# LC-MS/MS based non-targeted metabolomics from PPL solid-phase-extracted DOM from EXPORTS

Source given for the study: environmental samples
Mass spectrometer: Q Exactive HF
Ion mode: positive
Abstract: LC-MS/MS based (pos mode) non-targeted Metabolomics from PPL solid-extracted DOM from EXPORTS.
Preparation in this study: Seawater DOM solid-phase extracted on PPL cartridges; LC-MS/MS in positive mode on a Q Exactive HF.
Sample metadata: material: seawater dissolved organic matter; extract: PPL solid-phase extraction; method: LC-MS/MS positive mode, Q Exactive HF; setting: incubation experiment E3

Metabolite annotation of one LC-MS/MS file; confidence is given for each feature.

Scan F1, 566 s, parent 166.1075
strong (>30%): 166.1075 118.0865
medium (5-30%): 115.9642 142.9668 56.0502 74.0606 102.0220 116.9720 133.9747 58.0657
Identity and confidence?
Composition C6H16NO4+; not identified further. Estimated probability 0.93.
Peak formulas, by exact mass: 166.1075 precursor; 118.0865 C5H12NO2+ (CH4O2 lost); 74.0606 C3H8NO+ (C3H8O3 lost); 58.0657 C3H8N+; 56.0502 C3H6N+
Possible structures for C6H15NO4 [M+H]+ (probability): 2-hydroxy-N,N-bis(2-hydroxyethyl)ethanamine oxide, [O-][N+](CCO)(CCO)CCO, p=0.48; something else, p=0.52

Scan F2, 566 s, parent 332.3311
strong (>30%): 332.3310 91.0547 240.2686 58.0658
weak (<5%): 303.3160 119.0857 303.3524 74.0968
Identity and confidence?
Benzyl-dimethyl-tetradecylammonium, CCCCCCCCCCCCCC[N+](C)(C)Cc1ccccc1 or a close isomer (C23H42N, [M]+). Class: Benzene and substituted derivatives. Estimated probability 0.96.
Peak formulas, by exact mass: 332.3310 precursor; 240.2686 C16H34N+ (C7H8 lost); 91.0547 C7H7+; 58.0658 C3H8N+
Possible structures for C23H42N [M]+ (probability): Benzyl-dimethyl-tetradecylammonium, CCCCCCCCCCCCCC[N+](C)(C)Cc1ccccc1, p=0.96; something else, p=0.04

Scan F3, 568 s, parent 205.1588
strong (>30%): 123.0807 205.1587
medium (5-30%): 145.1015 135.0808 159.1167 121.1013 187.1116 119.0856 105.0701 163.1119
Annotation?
Composition C14H21O+; not identified further. Estimated probability 1.00.
Peak formulas, by exact mass: 205.1587 precursor; 163.1119 C11H15O+ (C3H6 lost); 159.1167 C12H15+ (C2H6O lost); 145.1015 C11H13+ (C3H8O lost); 135.0808 C9H11O+ (C5H10 lost); 123.0807 C8H11O+ (C6H10 lost); 121.1013 C9H13+ (C5H8O lost); 119.0856 C9H11+ (C5H10O lost); 105.0701 C8H9+

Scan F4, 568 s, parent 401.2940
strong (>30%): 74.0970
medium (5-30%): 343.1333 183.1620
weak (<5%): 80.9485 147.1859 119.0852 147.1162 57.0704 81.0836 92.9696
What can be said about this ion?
Not annotated.

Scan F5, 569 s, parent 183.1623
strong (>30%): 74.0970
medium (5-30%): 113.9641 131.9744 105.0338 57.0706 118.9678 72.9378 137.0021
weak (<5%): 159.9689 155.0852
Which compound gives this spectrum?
Unknown.

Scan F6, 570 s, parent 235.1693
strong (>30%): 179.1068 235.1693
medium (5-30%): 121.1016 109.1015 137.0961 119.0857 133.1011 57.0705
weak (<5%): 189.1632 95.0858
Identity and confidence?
Composition C15H23O2+; not identified further. Estimated probability 1.00.
Peak formulas, by exact mass: 235.1693 precursor; 179.1068 C11H15O2+ (C4H8 lost); 137.0961 C9H13O+ (C6H10O lost); 133.1011 C10H13+; 121.1016 C9H13+; 119.0857 C9H11+; 109.1015 C8H13+; 95.0858 C7H11+; 57.0705 C4H9+

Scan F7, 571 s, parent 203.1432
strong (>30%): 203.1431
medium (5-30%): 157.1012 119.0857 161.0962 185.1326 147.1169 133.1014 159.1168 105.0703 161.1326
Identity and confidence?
Composition C14H19O+; not identified further. Estimated probability 1.00.
Peak formulas, by exact mass: 203.1431 precursor; 185.1326 C14H17+ (H2O lost); 161.1326 C12H17+ (C2H2O lost); 161.0962 C11H13O+ (C3H6 lost); 159.1168 C12H15+ (C2H4O lost); 157.1012 C12H13+ (C2H6O lost); 147.1169 C11H15+ (C3H4O lost); 133.1014 C10H13+ (C4H6O lost); 119.0857 C9H11+ (C5H8O lost); 105.0703 C8H9+ (C6H10O lost)

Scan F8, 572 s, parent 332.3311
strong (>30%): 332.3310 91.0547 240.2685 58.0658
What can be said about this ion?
Benzyl-dimethyl-tetradecylammonium, CCCCCCCCCCCCCC[N+](C)(C)Cc1ccccc1 or a close isomer (C23H42N, [M]+). Class: Benzene and substituted derivatives. Estimated probability 0.97.
Peak formulas, by exact mass: 332.3310 precursor; 240.2685 C16H34N+ (C7H8 lost); 91.0547 C7H7+; 58.0658 C3H8N+
Possible structures for C23H42N [M]+ (probability): Benzyl-dimethyl-tetradecylammonium, CCCCCCCCCCCCCC[N+](C)(C)Cc1ccccc1, p=0.97; something else, p=0.03

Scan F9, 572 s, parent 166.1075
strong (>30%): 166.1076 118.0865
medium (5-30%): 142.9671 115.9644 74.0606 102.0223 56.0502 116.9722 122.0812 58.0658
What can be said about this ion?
Composition C6H16NO4+; not identified further. Estimated probability 0.93.
Peak formulas, by exact mass: 166.1076 precursor; 122.0812 C4H12NO3+ (C2H4O lost); 118.0865 C5H12NO2+ (CH4O2 lost); 74.0606 C3H8NO+ (C3H8O3 lost); 58.0658 C3H8N+; 56.0502 C3H6N+
Possible structures for C6H15NO4 [M+H]+ (probability): 2-hydroxy-N,N-bis(2-hydroxyethyl)ethanamine oxide, [O-][N+](CCO)(CCO)CCO, p=0.48; something else, p=0.52

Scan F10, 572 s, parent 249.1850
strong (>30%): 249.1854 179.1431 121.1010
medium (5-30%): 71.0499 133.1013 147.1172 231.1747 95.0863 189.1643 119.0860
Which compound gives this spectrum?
Composition C16H25O2+; not identified further. Estimated probability 1.00.
Peak formulas, by exact mass: 249.1854 precursor; 231.1747 C16H23O+ (H2O lost); 189.1643 C14H21+ (C2H4O2 lost); 179.1431 C12H19O+ (C4H6O lost); 147.1172 C11H15+; 133.1013 C10H13+; 121.1010 C9H13+; 119.0860 C9H11+; 95.0863 C7H11+; 71.0499 C4H7O+

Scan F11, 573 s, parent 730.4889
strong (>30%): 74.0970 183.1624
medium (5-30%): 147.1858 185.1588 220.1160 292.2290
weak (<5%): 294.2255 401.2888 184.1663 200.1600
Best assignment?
No confident match or formula.

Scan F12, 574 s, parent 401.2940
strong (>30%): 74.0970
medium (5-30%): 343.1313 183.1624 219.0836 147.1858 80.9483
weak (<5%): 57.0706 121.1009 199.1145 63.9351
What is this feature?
Not annotated.

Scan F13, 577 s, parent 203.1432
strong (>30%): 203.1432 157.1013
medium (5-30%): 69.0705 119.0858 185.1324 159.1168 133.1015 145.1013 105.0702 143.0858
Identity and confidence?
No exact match. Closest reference: 8a-methyl-3,5-dimethylidene-dodecahydronaphtho[2,3-b]furan-2-one, C=C1C(=O)OC2CC3(C)CCCC(=C)C3CC12 ([M+H-H2O]+ 215.1430), shifted by -12.0000 (-C). Ion formula C14H19O+. The link is tentative.
Peak formulas, by exact mass: 203.1432 precursor; 185.1324 C14H17+ (H2O lost); 159.1168 C12H15+ (C2H4O lost); 157.1013 C12H13+ (C2H6O lost); 145.1013 C11H13+ (C3H6O lost); 143.0858 C11H11+ (C3H8O lost); 133.1015 C10H13+ (C4H6O lost); 119.0858 C9H11+ (C5H8O lost); 105.0702 C8H9+ (C6H10O lost); 69.0705 C5H9+

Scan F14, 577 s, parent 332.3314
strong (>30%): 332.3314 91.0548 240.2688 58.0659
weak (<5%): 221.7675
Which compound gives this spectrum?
Benzyl-dimethyl-tetradecylammonium, CCCCCCCCCCCCCC[N+](C)(C)Cc1ccccc1 or a close isomer (C23H42N, [M]+). Class: Benzene and substituted derivatives. Estimated probability 0.96.
Peak formulas, by exact mass: 332.3314 precursor; 240.2688 C16H34N+ (C7H8 lost); 91.0548 C7H7+; 58.0659 C3H8N+
Possible structures for C23H42N [M]+ (probability): Benzyl-dimethyl-tetradecylammonium, CCCCCCCCCCCCCC[N+](C)(C)Cc1ccccc1, p=0.96; something else, p=0.04

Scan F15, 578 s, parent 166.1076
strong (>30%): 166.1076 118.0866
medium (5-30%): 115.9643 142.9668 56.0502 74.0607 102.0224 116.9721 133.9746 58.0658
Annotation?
Composition C6H16NO4+; not identified further. Estimated probability 0.93.
Peak formulas, by exact mass: 166.1076 precursor; 118.0866 C5H12NO2+ (CH4O2 lost); 74.0607 C3H8NO+ (C3H8O3 lost); 58.0658 C3H8N+; 56.0502 C3H6N+
Possible structures for C6H15NO4 [M+H]+ (probability): 2-hydroxy-N,N-bis(2-hydroxyethyl)ethanamine oxide, [O-][N+](CCO)(CCO)CCO, p=0.48; something else, p=0.52

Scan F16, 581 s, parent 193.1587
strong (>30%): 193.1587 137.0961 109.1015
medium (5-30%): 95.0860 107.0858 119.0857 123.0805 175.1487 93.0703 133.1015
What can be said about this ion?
C13H21O+; most likely C13H20O as [M+H]+. No structure assigned. Estimated probability 0.80.
Peak formulas, by exact mass: 193.1587 precursor; 175.1487 C13H19+ (H2O lost); 137.0961 C9H13O+ (C4H8 lost); 133.1015 C10H13+ (C3H8O lost); 123.0805 C8H11O+ (C5H10 lost); 119.0857 C9H11+ (C4H10O lost); 109.1015 C8H13+ (C5H8O lost); 107.0858 C8H11+ (C5H10O lost); 95.0860 C7H11+ (C6H10O lost); 93.0703 C7H9+
Possible structures for C13H20O [M+H]+ (probability): beta-ionone, CC(=O)C=CC1=C(C)CCCC1(C)C, p=0.29; 2-methyl-3-(2,6,6-trimethylcyclohex-2-en-1-yl)prop-2-enal, CC(C=O)=CC1C(C)=CCCC1(C)C, p=0.04; 3a,6-dimethyl-6a-propan-2-yl-3,4-dihydro-1H-pentalen-2-one, CC1=CCC2(C)CC(=O)CC12C(C)C, p=0.04; CC(C)=C1CCC2(C)CC(=O)CC12C, p=0.03; something else, p=0.60

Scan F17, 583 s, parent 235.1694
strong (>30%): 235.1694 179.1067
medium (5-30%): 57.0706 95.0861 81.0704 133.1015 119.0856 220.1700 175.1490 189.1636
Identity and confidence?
C15H23O2+; most likely C15H22O2 as [M+H]+. No structure assigned. Estimated probability 0.94.
Peak formulas, by exact mass: 235.1694 precursor; 189.1636 C14H21+ (CH2O2 lost); 179.1067 C11H15O2+ (C4H8 lost); 175.1490 C13H19+ (C2H4O2 lost); 133.1015 C10H13+; 119.0856 C9H11+; 95.0861 C7H11+; 81.0704 C6H9+; 57.0706 C4H9+
Possible structures for C15H22O2 [M+H]+ (probability): 3,5-Ditert-butyl-4-hydroxybenzaldehyde, CC(C)(C)c1cc(C=O)cc(C(C)(C)C)c1O, p=0.21; 3,5-Di-tert-butylsalicylaldehyde, CC(C)(C)c1cc(C=O)c(O)c(C(C)(C)C)c1, p=0.13; 3,5-Di-tert-butylbenzoic acid, CC(C)(C)c1cc(C(=O)O)cc(C(C)(C)C)c1, p=0.04; something else, p=0.62

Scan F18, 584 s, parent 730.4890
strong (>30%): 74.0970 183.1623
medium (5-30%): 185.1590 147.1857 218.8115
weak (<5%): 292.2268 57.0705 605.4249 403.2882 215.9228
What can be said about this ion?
No confident match or formula.

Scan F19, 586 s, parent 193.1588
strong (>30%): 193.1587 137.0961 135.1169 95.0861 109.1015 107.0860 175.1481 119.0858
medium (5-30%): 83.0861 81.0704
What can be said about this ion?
C13H21O+; most likely C13H20O as [M+H]+. No structure assigned. Estimated probability 0.80.
Peak formulas, by exact mass: 193.1587 precursor; 175.1481 C13H19+ (H2O lost); 137.0961 C9H13O+ (C4H8 lost); 135.1169 C10H15+ (C3H6O lost); 119.0858 C9H11+ (C4H10O lost); 109.1015 C8H13+ (C5H8O lost); 107.0860 C8H11+ (C5H10O lost); 95.0861 C7H11+ (C6H10O lost); 83.0861 C6H11+; 81.0704 C6H9+
Possible structures for C13H20O [M+H]+ (probability): beta-ionone, CC(=O)C=CC1=C(C)CCCC1(C)C, p=0.29; 2-methyl-3-(2,6,6-trimethylcyclohex-2-en-1-yl)prop-2-enal, CC(C=O)=CC1C(C)=CCCC1(C)C, p=0.04; 3a,6-dimethyl-6a-propan-2-yl-3,4-dihydro-1H-pentalen-2-one, CC1=CCC2(C)CC(=O)CC12C(C)C, p=0.04; CC(C)=C1CCC2(C)CC(=O)CC12C, p=0.03; something else, p=0.60

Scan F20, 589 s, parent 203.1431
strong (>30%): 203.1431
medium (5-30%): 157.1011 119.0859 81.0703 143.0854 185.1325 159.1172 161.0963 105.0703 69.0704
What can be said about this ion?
Composition C14H19O+; not identified further. Estimated probability 1.00.
Peak formulas, by exact mass: 203.1431 precursor; 185.1325 C14H17+ (H2O lost); 161.0963 C11H13O+ (C3H6 lost); 159.1172 C12H15+ (C2H4O lost); 157.1011 C12H13+ (C2H6O lost); 143.0854 C11H11+ (C3H8O lost); 119.0859 C9H11+ (C5H8O lost); 105.0703 C8H9+ (C6H10O lost); 81.0703 C6H9+; 69.0704 C5H9+

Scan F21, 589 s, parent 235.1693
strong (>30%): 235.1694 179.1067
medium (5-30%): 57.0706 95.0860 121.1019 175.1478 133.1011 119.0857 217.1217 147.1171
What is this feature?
C15H23O2+; most likely C15H22O2 as [M+H]+. No structure assigned. Estimated probability 0.94.
Peak formulas, by exact mass: 235.1694 precursor; 179.1067 C11H15O2+ (C4H8 lost); 175.1478 C13H19+ (C2H4O2 lost); 147.1171 C11H15+ (C4H8O2 lost); 133.1011 C10H13+; 121.1019 C9H13+; 119.0857 C9H11+; 95.0860 C7H11+; 57.0706 C4H9+
Possible structures for C15H22O2 [M+H]+ (probability): 3,5-Ditert-butyl-4-hydroxybenzaldehyde, CC(C)(C)c1cc(C=O)cc(C(C)(C)C)c1O, p=0.21; 3,5-Di-tert-butylsalicylaldehyde, CC(C)(C)c1cc(C=O)c(O)c(C(C)(C)C)c1, p=0.13; 3,5-Di-tert-butylbenzoic acid, CC(C)(C)c1cc(C(=O)O)cc(C(C)(C)C)c1, p=0.04; something else, p=0.62

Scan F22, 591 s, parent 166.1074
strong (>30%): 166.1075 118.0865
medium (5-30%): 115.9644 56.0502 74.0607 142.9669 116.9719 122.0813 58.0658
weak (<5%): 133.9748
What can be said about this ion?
Composition C6H16NO4+; not identified further. Estimated probability 0.93.
Peak formulas, by exact mass: 166.1075 precursor; 122.0813 C4H12NO3+ (C2H4O lost); 118.0865 C5H12NO2+ (CH4O2 lost); 74.0607 C3H8NO+ (C3H8O3 lost); 58.0658 C3H8N+; 56.0502 C3H6N+
Possible structures for C6H15NO4 [M+H]+ (probability): 2-hydroxy-N,N-bis(2-hydroxyethyl)ethanamine oxide, [O-][N+](CCO)(CCO)CCO, p=0.48; something else, p=0.52

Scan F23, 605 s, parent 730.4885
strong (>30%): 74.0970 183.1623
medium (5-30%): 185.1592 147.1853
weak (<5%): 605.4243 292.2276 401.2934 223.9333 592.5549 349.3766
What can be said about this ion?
No annotation.

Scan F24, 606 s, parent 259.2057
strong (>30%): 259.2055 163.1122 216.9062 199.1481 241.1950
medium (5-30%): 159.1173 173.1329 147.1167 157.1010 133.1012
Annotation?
Composition C18H27O+; not identified further. Estimated probability 1.00.
Peak formulas, by exact mass: 259.2055 precursor; 241.1950 C18H25+ (H2O lost); 199.1481 C15H19+ (C3H8O lost); 173.1329 C13H17+ (C5H10O lost); 163.1122 C11H15O+ (C7H12 lost); 159.1173 C12H15+; 157.1010 C12H13+; 147.1167 C11H15+; 133.1012 C10H13+

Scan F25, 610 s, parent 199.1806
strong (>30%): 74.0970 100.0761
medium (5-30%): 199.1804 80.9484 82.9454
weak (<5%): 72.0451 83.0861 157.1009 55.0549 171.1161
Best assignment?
C11H23N2O+; most likely C11H22N2O as [M+H]+. No structure assigned. Class: Organic carbonic acids and derivatives. Estimated probability 0.94.
Peak formulas, by exact mass: 199.1804 precursor; 100.0761 C5H10NO+ (C6H13N lost); 83.0861 C6H11+; 74.0970 C4H12N+; 72.0451 C3H6NO+
Possible structures for C11H22N2O [M+H]+ (probability): 3-cyclohexyl-1,1-diethylurea, CCN(CC)C(=O)NC1CCCCC1, p=0.20; something else, p=0.80

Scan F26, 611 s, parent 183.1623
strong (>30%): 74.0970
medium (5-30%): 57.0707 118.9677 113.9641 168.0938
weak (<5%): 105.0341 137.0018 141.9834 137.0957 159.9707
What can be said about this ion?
No annotation.

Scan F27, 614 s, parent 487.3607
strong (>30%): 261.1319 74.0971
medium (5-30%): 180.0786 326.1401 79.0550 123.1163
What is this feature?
Not annotated.

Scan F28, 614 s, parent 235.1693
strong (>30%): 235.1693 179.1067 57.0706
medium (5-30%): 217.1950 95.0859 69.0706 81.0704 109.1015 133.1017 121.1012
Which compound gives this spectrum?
C15H23O2+; most likely C15H22O2 as [M+H]+. No structure assigned. Estimated probability 0.97.
Peak formulas, by exact mass: 235.1693 precursor; 179.1067 C11H15O2+ (C4H8 lost); 133.1017 C10H13+; 121.1012 C9H13+; 109.1015 C8H13+; 95.0859 C7H11+; 81.0704 C6H9+; 69.0706 C5H9+; 57.0706 C4H9+
Possible structures for C15H22O2 [M+H]+ (probability): 3,5-Ditert-butyl-4-hydroxybenzaldehyde, CC(C)(C)c1cc(C=O)cc(C(C)(C)C)c1O, p=0.22; 3,5-Di-tert-butylsalicylaldehyde, CC(C)(C)c1cc(C=O)c(O)c(C(C)(C)C)c1, p=0.13; 3,5-Di-tert-butylbenzoic acid, CC(C)(C)c1cc(C(=O)O)cc(C(C)(C)C)c1, p=0.04; something else, p=0.61

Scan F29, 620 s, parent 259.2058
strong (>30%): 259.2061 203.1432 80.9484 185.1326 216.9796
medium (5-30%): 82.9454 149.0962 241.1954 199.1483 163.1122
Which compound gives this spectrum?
Composition C18H27O+; not identified further. Estimated probability 0.99.
Peak formulas, by exact mass: 259.2061 precursor; 241.1954 C18H25+ (H2O lost); 203.1432 C14H19O+ (C4H8 lost); 199.1483 C15H19+ (C3H8O lost); 185.1326 C14H17+ (C4H10O lost); 163.1122 C11H15O+ (C7H12 lost); 149.0962 C10H13O+

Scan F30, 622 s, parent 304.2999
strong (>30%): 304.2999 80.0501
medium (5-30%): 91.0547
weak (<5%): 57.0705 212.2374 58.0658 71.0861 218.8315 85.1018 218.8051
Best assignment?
Composition C21H38N+; not identified further. Estimated probability 1.00.
Peak formulas, by exact mass: 304.2999 precursor; 212.2374 C14H30N+ (C7H8 lost); 91.0547 C7H7+; 85.1018 C6H13+; 80.0501 C5H6N+; 71.0861 C5H11+; 58.0658 C3H8N+; 57.0705 C4H9+
